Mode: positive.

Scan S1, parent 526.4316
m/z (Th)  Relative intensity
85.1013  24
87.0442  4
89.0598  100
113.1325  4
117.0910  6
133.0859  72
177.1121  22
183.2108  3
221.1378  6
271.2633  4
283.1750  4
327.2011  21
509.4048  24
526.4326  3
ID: C27H60NO8+; most likely C27H56O8 as [M+NH4]+. No structure assigned. Class: Organooxygen compounds. Elutes at 356 s.
Fragment ions: 85.1013 = C6H13+; 113.1325 = C8H17+; 117.0910 = C6H13O2+; 271.2633 = C17H35O2+; 283.1750 = C12H27O7+; 327.2011 = C14H31O8+; 509.4048 = C27H57O8+; 526.4326 = precursor
Possible structures for C27H56O8 [M+NH4]+ (probability): 0.19 CCCCCCCCCCCCCOCCOCCOCCOCCOCCOCCOCCO; 0.10 CCCCCCCCCCCC(C)OCCOCCOCCOCCOCCOCCOCCO (in silico); 0.71 something else

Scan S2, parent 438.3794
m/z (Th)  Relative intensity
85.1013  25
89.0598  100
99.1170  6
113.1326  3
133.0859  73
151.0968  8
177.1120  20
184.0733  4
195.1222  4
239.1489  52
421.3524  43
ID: C23H52NO6+; most likely C23H48O6 as [M+NH4]+. No structure assigned. Class: Organooxygen compounds. Elutes at 357 s.
Fragment ions: 85.1013 = C6H13+; 99.1170 = C7H15+; 151.0968 = C6H15O4+; 195.1222 = C8H19O5+; 239.1489 = C10H23O6+; 421.3524 = C23H49O6+
Possible structures for C23H48O6 [M+NH4]+ (probability): 0.30 2-[2-[2-[2-(2-tridecoxyethoxy)ethoxy]ethoxy]ethoxy]ethanol, CCCCCCCCCCCCCOCCOCCOCCOCCOCCO; 0.70 something else

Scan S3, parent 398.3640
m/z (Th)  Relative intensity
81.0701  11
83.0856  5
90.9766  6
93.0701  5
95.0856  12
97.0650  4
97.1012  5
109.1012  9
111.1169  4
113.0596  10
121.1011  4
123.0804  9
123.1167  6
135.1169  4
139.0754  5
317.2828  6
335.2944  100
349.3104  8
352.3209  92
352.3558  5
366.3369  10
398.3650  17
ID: Ion formula C24H48NO3+; adduct and structure open. Elutes at 358 s.
Fragment ions: 81.0701 = C6H9+; 83.0856 = C6H11+; 93.0701 = C7H9+; 95.0856 = C7H11+; 97.0650 = C6H9O+; 97.1012 = C7H13+; 109.1012 = C8H13+; 113.0596 = C6H9O2+; 121.1011 = C9H13+; 123.0804 = C8H11O+; 123.1167 = C9H15+; 135.1169 = C10H15+; 139.0754 = C8H11O2+; 317.2828 = C22H37O+; 335.2944 = C22H39O2+; 349.3104 = C23H41O2+; 352.3209 = C22H42NO2+; 352.3558 = C23H46NO+; 366.3369 = C23H44NO2+; 398.3650 = precursor

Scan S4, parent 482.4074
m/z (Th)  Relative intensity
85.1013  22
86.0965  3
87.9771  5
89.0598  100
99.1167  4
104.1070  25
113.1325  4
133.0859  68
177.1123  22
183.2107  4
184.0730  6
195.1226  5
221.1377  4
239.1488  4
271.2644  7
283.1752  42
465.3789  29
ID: Ion formula C25H56NO7+; adduct and structure open. Class: Organooxygen compounds. Elutes at 358 s.
Fragment ions: 85.1013 = C6H13+; 99.1167 = C7H15+; 195.1226 = C8H19O5+; 239.1488 = C10H23O6+; 283.1752 = C12H27O7+; 465.3789 = C25H53O7+

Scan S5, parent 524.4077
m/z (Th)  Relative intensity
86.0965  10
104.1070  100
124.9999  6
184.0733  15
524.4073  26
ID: Ion formula C27H59NO6P+; adduct and structure open. Class: Glycerophospholipids. Elutes at 360 s.
Fragment ions: 86.0965 = C5H12N+; 104.1070 = C5H14NO+; 124.9999 = C2H6O4P+; 184.0733 = C5H15NO4P+; 524.4073 = precursor

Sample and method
Species: Tunicata
MS platform: Q Exactive
Preparation in this study: Frozen tunicate tissue extracted with dichloromethane-methanol (2:1); reverse phase C18 LC, ESI positive, Q Exactive.
Extract: dichloromethane-methanol (2:1)
Method: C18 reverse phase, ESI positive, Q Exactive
Material: tunicate tissue
Strain: Didemnum sp - Black and cream patch
Dataset: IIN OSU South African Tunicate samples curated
